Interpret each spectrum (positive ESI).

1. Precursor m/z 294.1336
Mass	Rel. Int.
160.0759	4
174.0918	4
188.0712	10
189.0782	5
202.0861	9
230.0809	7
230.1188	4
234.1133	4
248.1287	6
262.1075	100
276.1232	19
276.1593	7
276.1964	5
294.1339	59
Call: Ion C15H20NO5+, likely [M+H]+ of C15H19NO5; structure open. Eluted at 3.9 min.
Peak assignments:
  294.1339: C15H20NO5+ precursor
  276.1232: C15H18NO4+ (H2O lost)
  262.1075: C14H16NO4+ (CH4O lost)
  248.1287: C14H18NO3+ (CH2O2 lost)
  234.1133: C13H16NO3+ (C2H4O2 lost)
  230.0809: C13H12NO3+ (C2H8O2 lost)
  202.0861: C12H12NO2+ (C3H8O3 lost)
  188.0712: C11H10NO2+ (C4H10O3 lost)
  160.0759: C10H10NO+ (C5H10O4 lost)

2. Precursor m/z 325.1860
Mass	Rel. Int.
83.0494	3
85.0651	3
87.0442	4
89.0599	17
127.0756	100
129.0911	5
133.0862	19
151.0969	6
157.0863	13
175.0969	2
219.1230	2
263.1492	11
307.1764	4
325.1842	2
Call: Ion C14H29O8+, likely [M+H]+ of C14H28O8; structure open. Eluted at 3.9 min.
Peak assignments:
  325.1842: C14H29O8+ precursor
  307.1764: C14H27O7+ (H2O lost)
  263.1492: C12H23O6+ (C2H6O2 lost)
  157.0863: C8H13O3+ (C6H16O5 lost)
  151.0969: C6H15O4+ (C8H14O4 lost)
  133.0862: C6H13O3+ (C8H16O5 lost)
  129.0911: C7H13O2+ (C7H16O6 lost)
  127.0756: C7H11O2+ (C7H18O6 lost)
  89.0599: C4H9O2+

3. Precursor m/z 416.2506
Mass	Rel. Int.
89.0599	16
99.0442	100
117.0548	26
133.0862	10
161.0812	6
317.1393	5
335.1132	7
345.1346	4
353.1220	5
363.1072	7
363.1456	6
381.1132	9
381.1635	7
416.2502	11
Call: Ion C17H38NO10+, likely [M+NH4]+ of C17H34O10; structure open. Eluted at 3.9 min.
Peak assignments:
  416.2502: C17H38NO10+ precursor
  161.0812: C7H13O4+
  133.0862: C6H13O3+
  117.0548: C5H9O3+
  99.0442: C5H7O2+
  89.0599: C4H9O2+

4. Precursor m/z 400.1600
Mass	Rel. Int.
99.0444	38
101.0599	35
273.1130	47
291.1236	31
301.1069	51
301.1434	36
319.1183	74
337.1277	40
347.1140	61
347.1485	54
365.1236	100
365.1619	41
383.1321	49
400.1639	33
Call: Ion C18H26NO9+, likely [M+NH4]+ of C18H22O9; structure open. Eluted at 3.9 min.
Peak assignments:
  400.1639: C18H26NO9+ precursor
  365.1236: C18H21O8+ (H2O + NH3 lost)
  347.1140: C18H19O7+ (2 H2O + NH3 lost)
  337.1277: C17H21O7+ (CH5NO2 lost)
  319.1183: C17H19O6+ (CH7NO3 lost)
  301.1069: C17H17O5+ (CH9NO4 lost)
  291.1236: C16H19O5+ (C2H7NO4 lost)
  273.1130: C16H17O4+ (C2H9NO5 lost)
  101.0599: C5H9O2+
  99.0444: C5H7O2+

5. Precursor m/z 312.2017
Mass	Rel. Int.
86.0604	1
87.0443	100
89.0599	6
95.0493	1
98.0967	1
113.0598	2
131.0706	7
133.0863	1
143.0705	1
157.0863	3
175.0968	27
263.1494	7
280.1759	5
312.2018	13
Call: Ion C13H30NO7+, likely [M+NH4]+ of C13H26O7; structure open. Eluted at 4.0 min.
Ranked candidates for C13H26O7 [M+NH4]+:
  COCCOCCOCCOCCOCCOC(C)=O (0.18)
  2-methoxy-1,4,7,10,13,16-hexaoxacyclooctadecane, COC1COCCOCCOCCOCCOCCO1 (0.07)
  COCCOCCOCCOCCOCCOCC=O (0.03)
  other (0.72)
Peak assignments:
  312.2018: C13H30NO7+ precursor
  280.1759: C12H26NO6+ (CH4O lost)
  263.1494: C12H23O6+ (CH7NO lost)
  131.0706: C6H11O3+ (C7H19NO4 lost)
  89.0599: C4H9O2+
  87.0443: C4H7O2+

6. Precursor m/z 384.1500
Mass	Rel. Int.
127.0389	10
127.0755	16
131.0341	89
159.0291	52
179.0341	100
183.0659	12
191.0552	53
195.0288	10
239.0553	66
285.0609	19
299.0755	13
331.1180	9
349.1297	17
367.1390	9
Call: Ion C14H26NO11+, likely [M+NH4]+ of C14H22O11; structure open. Eluted at 4.0 min.
Peak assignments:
  299.0755: C13H15O8+ (CH11NO3 lost)
  285.0609: C12H13O8+ (C2H13NO3 lost)
  239.0553: C11H11O6+ (C3H15NO5 lost)
  195.0288: C9H7O5+ (C5H19NO6 lost)
  191.0552: C7H11O6+ (C7H15NO5 lost)
  183.0659: C9H11O4+
  179.0341: C9H7O4+
  159.0291: C6H7O5+
  131.0341: C5H7O4+
  127.0755: C7H11O2+
  127.0389: C6H7O3+

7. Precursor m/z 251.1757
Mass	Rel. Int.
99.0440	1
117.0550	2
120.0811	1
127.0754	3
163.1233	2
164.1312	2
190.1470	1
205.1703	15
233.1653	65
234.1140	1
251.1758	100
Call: Ion C14H23N2O2+, likely [M+H]+ of C14H22N2O2; structure open. Eluted at 4.0 min.
Peak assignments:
  251.1758: C14H23N2O2+ precursor
  233.1653: C14H21N2O+ (H2O lost)
  205.1703: C13H21N2+ (CH2O2 lost)
  127.0754: C7H11O2+ (C7H12N2 lost)

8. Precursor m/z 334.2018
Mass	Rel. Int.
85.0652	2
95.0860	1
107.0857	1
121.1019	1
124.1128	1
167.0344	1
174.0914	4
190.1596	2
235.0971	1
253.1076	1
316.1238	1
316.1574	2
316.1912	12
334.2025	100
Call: Ion C19H28NO4+, likely [M+H]+ of C19H27NO4; structure open. Eluted at 4.0 min.
Peak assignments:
  334.2025: C19H28NO4+ precursor
  316.1912: C19H26NO3+ (H2O lost)
  235.0971: C13H15O4+ (C6H13N lost)
  190.1596: C13H20N+ (C6H8O4 lost)
  174.0914: C11H12NO+ (C8H16O3 lost)
  167.0344: C8H7O4+ (C11H21N lost)
  124.1128: C8H14N+
  121.1019: C9H13+
  107.0857: C8H11+
  95.0860: C7H11+
  85.0652: C5H9O+

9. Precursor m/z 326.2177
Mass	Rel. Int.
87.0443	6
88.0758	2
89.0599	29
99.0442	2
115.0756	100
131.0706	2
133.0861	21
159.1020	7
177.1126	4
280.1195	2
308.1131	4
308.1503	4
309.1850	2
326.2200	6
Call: Ion C14H32NO7+, likely [M+NH4]+ of C14H28O7; structure open. Eluted at 4.0 min.
Ranked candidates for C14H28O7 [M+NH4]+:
  CC(=O)CCOCCOCCOCCOCCOCCO (0.41)
  C=COCCOCCOCCOCCOCCOCCO (0.26)
  CCCC(=O)OCCOCCOCCOCCOCCO (0.03)
  other (0.30)
Peak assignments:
  326.2200: C14H32NO7+ precursor
  159.1020: C8H15O3+ (C6H17NO4 lost)
  133.0861: C6H13O3+ (C8H19NO4 lost)
  115.0756: C6H11O2+
  89.0599: C4H9O2+
  87.0443: C4H7O2+

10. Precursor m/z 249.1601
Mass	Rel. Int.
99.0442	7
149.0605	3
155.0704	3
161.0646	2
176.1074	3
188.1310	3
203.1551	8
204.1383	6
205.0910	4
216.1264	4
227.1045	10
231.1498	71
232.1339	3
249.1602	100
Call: The ion is C14H21N2O2+. Eluted at 4.0 min.
Peak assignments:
  249.1602: C14H21N2O2+ precursor
  231.1498: C14H19N2O+ (H2O lost)
  204.1383: C13H18NO+ (CH3NO lost)
  203.1551: C13H19N2+ (CH2O2 lost)
  176.1074: C11H14NO+ (C3H7NO lost)
  149.0605: C9H9O2+ (C5H12N2 lost)
  99.0442: C5H7O2+ (C9H14N2 lost)

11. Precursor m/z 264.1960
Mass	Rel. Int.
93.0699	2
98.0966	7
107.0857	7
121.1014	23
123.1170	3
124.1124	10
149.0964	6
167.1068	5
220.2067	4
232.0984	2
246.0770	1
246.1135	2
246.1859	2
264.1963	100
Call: The ion is C16H26NO2+. Eluted at 4.1 min.
Peak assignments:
  264.1963: C16H26NO2+ precursor
  246.1859: C16H24NO+ (H2O lost)
  220.2067: C15H26N+ (CO2 lost)
  167.1068: C10H15O2+ (C6H11N lost)
  149.0964: C10H13O+ (C6H13NO lost)
  124.1124: C8H14N+ (C8H12O2 lost)
  123.1170: C9H15+ (C7H11NO2 lost)
  121.1014: C9H13+ (C7H13NO2 lost)
  107.0857: C8H11+ (C8H15NO2 lost)
  98.0966: C6H12N+ (C10H14O2 lost)
  93.0699: C7H9+ (C9H17NO2 lost)

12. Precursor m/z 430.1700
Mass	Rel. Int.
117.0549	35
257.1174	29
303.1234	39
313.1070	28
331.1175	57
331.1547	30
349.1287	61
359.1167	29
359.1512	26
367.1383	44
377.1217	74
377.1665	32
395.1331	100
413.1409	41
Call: Ion C19H28NO10+, likely [M+NH4]+ of C19H24O10; structure open. Eluted at 4.1 min.
Peak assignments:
  395.1331: C19H23O9+ (H2O + NH3 lost)
  367.1383: C18H23O8+ (CH5NO2 lost)
  349.1287: C18H21O7+ (CH7NO3 lost)
  331.1175: C18H19O6+ (CH9NO4 lost)
  313.1070: C18H17O5+ (CH11NO5 lost)
  303.1234: C17H19O5+ (C2H9NO5 lost)
  257.1174: C16H17O3+ (C3H11NO7 lost)
  117.0549: C5H9O3+

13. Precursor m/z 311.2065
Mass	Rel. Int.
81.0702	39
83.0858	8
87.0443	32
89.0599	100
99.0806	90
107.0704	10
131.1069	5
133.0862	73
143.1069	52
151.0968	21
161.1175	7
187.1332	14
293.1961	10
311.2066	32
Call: Ion C14H31O7+, likely [M+H]+ of C14H30O7; structure open. Eluted at 4.1 min.
Peak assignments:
  311.2066: C14H31O7+ precursor
  293.1961: C14H29O6+ (H2O lost)
  161.1175: C8H17O3+ (C6H14O4 lost)
  151.0968: C6H15O4+ (C8H16O3 lost)
  143.1069: C8H15O2+ (C6H16O5 lost)
  133.0862: C6H13O3+ (C8H18O4 lost)
  131.1069: C7H15O2+ (C7H16O5 lost)
  107.0704: C4H11O3+
  99.0806: C6H11O+
  89.0599: C4H9O2+
  87.0443: C4H7O2+
  83.0858: C6H11+
  81.0702: C6H9+

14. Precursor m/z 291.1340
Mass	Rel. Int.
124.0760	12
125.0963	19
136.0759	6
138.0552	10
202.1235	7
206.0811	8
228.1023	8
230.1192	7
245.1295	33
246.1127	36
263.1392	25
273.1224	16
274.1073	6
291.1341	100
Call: The ion is C15H19N2O4+. Eluted at 4.2 min.
Ranked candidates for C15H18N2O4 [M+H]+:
  3-[7-(2,5-dioxopyrrol-3-yl)heptyl]pyrrole-2,5-dione, O=C1C=C(CCCCCCCC2=CC(=O)NC2=O)C(=O)N1 (0.07)
  CC1=C(CCCCCC2=C(C)C(=O)NC2=O)C(=O)NC1=O (in silico) (0.03)
  other (0.90)
Peak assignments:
  291.1341: C15H19N2O4+ precursor
  274.1073: C15H16NO4+ (NH3 lost)
  263.1392: C14H19N2O3+ (CO lost)
  246.1127: C14H16NO3+ (CH3NO lost)
  245.1295: C14H17N2O2+ (CH2O2 lost)
  228.1023: C14H14NO2+ (CH5NO2 lost)
  206.0811: C11H12NO3+ (C4H7NO lost)
  202.1235: C13H16NO+ (C2H3NO3 lost)
  138.0552: C7H8NO2+ (C8H11NO2 lost)
  136.0759: C8H10NO+ (C7H9NO3 lost)
  125.0963: C8H13O+ (C7H6N2O3 lost)
  124.0760: C7H10NO+ (C8H9NO3 lost)

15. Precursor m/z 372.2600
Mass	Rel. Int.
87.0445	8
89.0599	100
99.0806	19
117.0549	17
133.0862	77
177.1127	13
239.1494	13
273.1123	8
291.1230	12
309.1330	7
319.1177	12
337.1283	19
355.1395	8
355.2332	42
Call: Ion C16H38NO8+, likely [M+NH4]+ of C16H34O8; structure open. Class: Organooxygen compounds. Eluted at 4.2 min.
Peak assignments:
  355.2332: C16H35O8+ (NH3 lost)
  239.1494: C10H23O6+ (C6H15NO2 lost)
  177.1127: C8H17O4+ (C8H21NO4 lost)
  133.0862: C6H13O3+
  117.0549: C5H9O3+
  99.0806: C6H11O+
  89.0599: C4H9O2+
  87.0445: C4H7O2+

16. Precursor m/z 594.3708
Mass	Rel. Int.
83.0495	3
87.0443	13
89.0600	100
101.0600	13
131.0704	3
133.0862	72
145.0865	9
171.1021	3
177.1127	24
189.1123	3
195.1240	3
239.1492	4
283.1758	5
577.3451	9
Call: Ion C25H56NO14+, likely [M+NH4]+ of C25H52O14; structure open. Eluted at 4.2 min.
Ranked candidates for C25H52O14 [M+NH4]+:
  OCCOCCOCCOCCOCCOCCOCC(O)COCCOCCOCCOCCOCCO (in silico) (0.07)
  OCCOCCOCCOCCOCCOCCOCCOCCOCCOCCOCCOCC(O)CO (in silico) (0.05)
  COC(O)COCCOCCOCCOCCOCCOCCOCCOCCOCCOCCOCCO (0.04)
  OCCOCCOCCOCCOCCOCCOCCOCC(O)COCCOCCOCCOCCO (in silico) (0.03)
  other (0.81)
Peak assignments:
  577.3451: C25H53O14+ (NH3 lost)
  283.1758: C12H27O7+
  177.1127: C8H17O4+
  145.0865: C7H13O3+
  133.0862: C6H13O3+
  101.0600: C5H9O2+
  89.0600: C4H9O2+
  87.0443: C4H7O2+

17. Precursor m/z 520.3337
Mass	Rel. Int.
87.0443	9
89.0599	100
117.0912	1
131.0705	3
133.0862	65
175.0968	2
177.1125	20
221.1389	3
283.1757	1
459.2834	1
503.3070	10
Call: [M+NH4]+, C22H46O12, C(O)COCCOCCOCCOCCOCCOCCOCCOCCOCCOCCO, undecaethylene glycol [level 2]. Eluted at 4.3 min.
Peak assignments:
  503.3070: C22H47O12+ (NH3 lost)
  221.1389: C10H21O5+
  177.1125: C8H17O4+
  175.0968: C8H15O4+
  133.0862: C6H13O3+
  131.0705: C6H11O3+
  89.0599: C4H9O2+
  87.0443: C4H7O2+

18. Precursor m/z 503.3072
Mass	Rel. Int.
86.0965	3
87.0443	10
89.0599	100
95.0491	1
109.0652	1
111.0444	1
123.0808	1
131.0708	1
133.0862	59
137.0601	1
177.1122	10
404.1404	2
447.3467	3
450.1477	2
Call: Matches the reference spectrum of undecaethylene glycol. Formula C22H46O12, ion [M+H]+, structure OCCOCCOCCOCCOCCOCCOCCOCCOCCOCCOCCO. Eluted at 4.3 min.
Peak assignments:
  177.1122: C8H17O4+
  133.0862: C6H13O3+
  131.0708: C6H11O3+
  89.0599: C4H9O2+
  87.0443: C4H7O2+

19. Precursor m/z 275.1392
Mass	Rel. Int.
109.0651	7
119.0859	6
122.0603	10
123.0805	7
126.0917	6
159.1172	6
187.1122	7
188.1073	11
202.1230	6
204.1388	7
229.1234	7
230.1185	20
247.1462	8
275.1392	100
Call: The ion is C15H19N2O3+. Eluted at 4.3 min.
Peak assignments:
  275.1392: C15H19N2O3+ precursor
  230.1185: C14H16NO2+ (CH3NO lost)
  204.1388: C13H18NO+ (C2HNO2 lost)
  202.1230: C13H16NO+ (C2H3NO2 lost)
  188.1073: C12H14NO+ (C3H5NO2 lost)
  187.1122: C13H15O+ (C2H4N2O2 lost)
  159.1172: C12H15+ (C3H4N2O3 lost)
  126.0917: C7H12NO+ (C8H7NO2 lost)
  123.0805: C8H11O+ (C7H8N2O2 lost)
  122.0603: C7H8NO+ (C8H11NO2 lost)
  119.0859: C9H11+ (C6H8N2O3 lost)
  109.0651: C7H9O+ (C8H10N2O2 lost)

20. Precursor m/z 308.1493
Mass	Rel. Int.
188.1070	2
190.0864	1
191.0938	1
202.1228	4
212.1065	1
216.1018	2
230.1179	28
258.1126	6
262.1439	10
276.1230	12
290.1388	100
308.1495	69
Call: Ion C16H22NO5+, likely [M+H]+ of C16H21NO5; structure open. Eluted at 4.3 min.
Peak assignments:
  308.1495: C16H22NO5+ precursor
  290.1388: C16H20NO4+ (H2O lost)
  276.1230: C15H18NO4+ (CH4O lost)
  262.1439: C15H20NO3+ (CH2O2 lost)
  258.1126: C15H16NO3+ (CH6O2 lost)
  230.1179: C14H16NO2+ (C2H6O3 lost)

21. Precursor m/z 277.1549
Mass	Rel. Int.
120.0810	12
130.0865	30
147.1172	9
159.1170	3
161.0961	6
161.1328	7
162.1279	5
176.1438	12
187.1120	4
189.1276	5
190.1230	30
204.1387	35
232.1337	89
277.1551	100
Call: Ion C15H21N2O3+, likely [M+H]+ of C15H20N2O3; structure open. Eluted at 4.3 min.
Peak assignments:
  277.1551: C15H21N2O3+ precursor
  232.1337: C14H18NO2+ (CH3NO lost)
  204.1387: C13H18NO+ (C2H3NO2 lost)
  190.1230: C12H16NO+ (C3H5NO2 lost)
  189.1276: C13H17O+ (C2H4N2O2 lost)
  187.1120: C13H15O+ (C2H6N2O2 lost)
  176.1438: C12H18N+ (C3H3NO3 lost)
  162.1279: C11H16N+ (C4H5NO3 lost)
  161.1328: C12H17+ (C3H4N2O3 lost)
  161.0961: C11H13O+ (C4H8N2O2 lost)
  147.1172: C11H15+ (C4H6N2O3 lost)
  130.0865: C6H12NO2+ (C9H9NO lost)
  120.0810: C8H10N+ (C7H11NO3 lost)

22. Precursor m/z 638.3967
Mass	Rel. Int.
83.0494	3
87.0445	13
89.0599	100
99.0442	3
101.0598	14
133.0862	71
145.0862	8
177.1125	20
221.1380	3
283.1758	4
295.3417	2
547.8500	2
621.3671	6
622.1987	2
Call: Ion C27H60NO15+, likely [M+NH4]+ of C27H56O15; structure open. Eluted at 4.4 min.
Ranked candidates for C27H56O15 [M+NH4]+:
  OCCOCCOCCOCCOCCOCCOCCOCCOCCOCCOCCOCOCCOCCO (0.11)
  OCCOCCOCCOCCOCCOCCOCC(O)COCCOCCOCCOCCOCCOCCO (in silico) (0.10)
  other (0.79)
Peak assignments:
  177.1125: C8H17O4+
  145.0862: C7H13O3+
  133.0862: C6H13O3+
  101.0598: C5H9O2+
  89.0599: C4H9O2+
  87.0445: C4H7O2+

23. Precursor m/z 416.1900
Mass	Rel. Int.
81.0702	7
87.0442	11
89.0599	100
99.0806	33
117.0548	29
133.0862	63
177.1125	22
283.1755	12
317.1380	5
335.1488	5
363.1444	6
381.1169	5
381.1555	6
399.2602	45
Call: Ion C19H30NO9+, likely [M+NH4]+ of C19H26O9; structure open. Eluted at 4.4 min.
Peak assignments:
  381.1555: C19H25O8+ (H2O + NH3 lost)
  363.1444: C19H23O7+ (2 H2O + NH3 lost)
  335.1488: C18H23O6+ (CH7NO3 lost)
  317.1380: C18H21O5+ (CH9NO4 lost)
  177.1125: C8H17O4+
  133.0862: C6H13O3+
  117.0548: C5H9O3+
  99.0806: C6H11O+
  89.0599: C4H9O2+
  87.0442: C4H7O2+
  81.0702: C6H9+

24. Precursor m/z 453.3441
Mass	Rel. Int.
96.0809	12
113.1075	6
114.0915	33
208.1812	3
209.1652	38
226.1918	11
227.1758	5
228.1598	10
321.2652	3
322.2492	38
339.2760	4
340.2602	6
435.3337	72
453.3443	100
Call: The ion is C24H45N4O4+. Eluted at 4.4 min.
Peak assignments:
  453.3443: C24H45N4O4+ precursor
  435.3337: C24H43N4O3+ (H2O lost)
  340.2602: C18H34N3O3+ (C6H11NO lost)
  339.2760: C18H35N4O2+ (C6H10O2 lost)
  322.2492: C18H32N3O2+ (C6H13NO2 lost)
  228.1598: C12H22NO3+
  227.1758: C12H23N2O2+
  226.1918: C12H24N3O+
  209.1652: C12H21N2O+
  114.0915: C6H12NO+
  113.1075: C6H13N2+
  96.0809: C6H10N+

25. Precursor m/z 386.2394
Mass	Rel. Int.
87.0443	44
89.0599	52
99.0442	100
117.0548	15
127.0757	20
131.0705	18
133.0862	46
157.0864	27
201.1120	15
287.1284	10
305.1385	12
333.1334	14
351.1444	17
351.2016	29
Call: Ion C16H36NO9+, likely [M+NH4]+ of C16H32O9; structure open. Eluted at 4.4 min.
Peak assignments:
  351.2016: C16H31O8+ (H2O + NH3 lost)
  201.1120: C10H17O4+ (C6H19NO5 lost)
  157.0864: C8H13O3+
  133.0862: C6H13O3+
  131.0705: C6H11O3+
  127.0757: C7H11O2+
  117.0548: C5H9O3+
  99.0442: C5H7O2+
  89.0599: C4H9O2+
  87.0443: C4H7O2+

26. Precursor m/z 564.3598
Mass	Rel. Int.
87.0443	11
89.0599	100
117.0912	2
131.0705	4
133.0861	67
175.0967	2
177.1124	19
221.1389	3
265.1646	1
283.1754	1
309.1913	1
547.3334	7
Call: Putatively dodecaethylene glycol (C24H50O13, [M+NH4]+): OCCOCCOCCOCCOCCOCCOCCOCCOCCOCCOCCOCCO. Eluted at 4.4 min.
Peak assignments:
  547.3334: C24H51O13+ (NH3 lost)
  309.1913: C14H29O7+
  265.1646: C12H25O6+
  221.1389: C10H21O5+
  177.1124: C8H17O4+
  175.0967: C8H15O4+
  133.0861: C6H13O3+
  131.0705: C6H11O3+
  117.0912: C6H13O2+
  89.0599: C4H9O2+
  87.0443: C4H7O2+

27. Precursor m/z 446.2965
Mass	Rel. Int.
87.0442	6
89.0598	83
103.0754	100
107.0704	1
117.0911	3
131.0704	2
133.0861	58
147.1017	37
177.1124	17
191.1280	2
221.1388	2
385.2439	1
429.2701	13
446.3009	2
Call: Ion C19H44NO10+, likely [M+NH4]+ of C19H40O10; structure open. Eluted at 4.4 min.
Ranked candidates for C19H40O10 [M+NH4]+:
  nonaethylene glycol monomethyl ether, COCCOCCOCCOCCOCCOCCOCCOCCOCCO (0.50)
  other (0.50)
Peak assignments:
  446.3009: C19H44NO10+ precursor
  429.2701: C19H41O10+ (NH3 lost)
  177.1124: C8H17O4+
  147.1017: C7H15O3+
  133.0861: C6H13O3+
  103.0754: C5H11O2+
  89.0598: C4H9O2+
  87.0442: C4H7O2+

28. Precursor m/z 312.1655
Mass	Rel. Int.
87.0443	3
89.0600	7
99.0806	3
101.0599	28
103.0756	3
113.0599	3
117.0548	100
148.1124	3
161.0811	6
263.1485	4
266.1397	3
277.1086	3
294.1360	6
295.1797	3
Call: Ion C12H26NO8+, likely [M+NH4]+ of C12H22O8; structure open. Eluted at 4.5 min.
Peak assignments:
  161.0811: C7H13O4+ (C5H13NO4 lost)
  117.0548: C5H9O3+ (C7H17NO5 lost)
  101.0599: C5H9O2+
  89.0600: C4H9O2+

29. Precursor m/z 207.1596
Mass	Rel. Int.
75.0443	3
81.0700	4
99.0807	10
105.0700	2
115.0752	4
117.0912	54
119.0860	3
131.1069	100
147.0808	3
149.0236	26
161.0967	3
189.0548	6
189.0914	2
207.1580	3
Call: Ion C10H23O4+, likely [M+H]+ of C10H22O4; structure open. Eluted at 4.5 min.
Peak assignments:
  207.1580: C10H23O4+ precursor
  131.1069: C7H15O2+ (C3H8O2 lost)
  117.0912: C6H13O2+ (C4H10O2 lost)
  99.0807: C6H11O+ (C4H12O3 lost)
  81.0700: C6H9+ (C4H14O4 lost)

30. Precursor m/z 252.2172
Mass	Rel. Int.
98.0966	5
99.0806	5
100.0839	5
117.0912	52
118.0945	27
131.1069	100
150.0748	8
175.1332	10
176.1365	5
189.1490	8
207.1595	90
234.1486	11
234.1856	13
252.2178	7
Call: Ion C12H30NO4+, likely [M+NH4]+ of C12H26O4; structure open. Eluted at 4.5 min.
Peak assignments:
  252.2178: C12H30NO4+ precursor
  207.1595: C10H23O4+ (C2H7N lost)
  189.1490: C10H21O3+ (C2H9NO lost)
  175.1332: C9H19O3+ (C3H11NO lost)
  131.1069: C7H15O2+ (C5H15NO2 lost)
  117.0912: C6H13O2+ (C6H17NO2 lost)
  99.0806: C6H11O+ (C6H19NO3 lost)

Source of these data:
Source given for the study: environmental samples
Instrument: Q Exactive
Study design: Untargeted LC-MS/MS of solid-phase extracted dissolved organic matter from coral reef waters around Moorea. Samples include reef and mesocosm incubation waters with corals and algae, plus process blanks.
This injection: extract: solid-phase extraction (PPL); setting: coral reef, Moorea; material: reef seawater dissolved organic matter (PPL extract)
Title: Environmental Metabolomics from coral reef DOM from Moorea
Keywords: DOM, Coral Reef, Moorea, Diossolved Organic Matter, Environmental Metabolomics
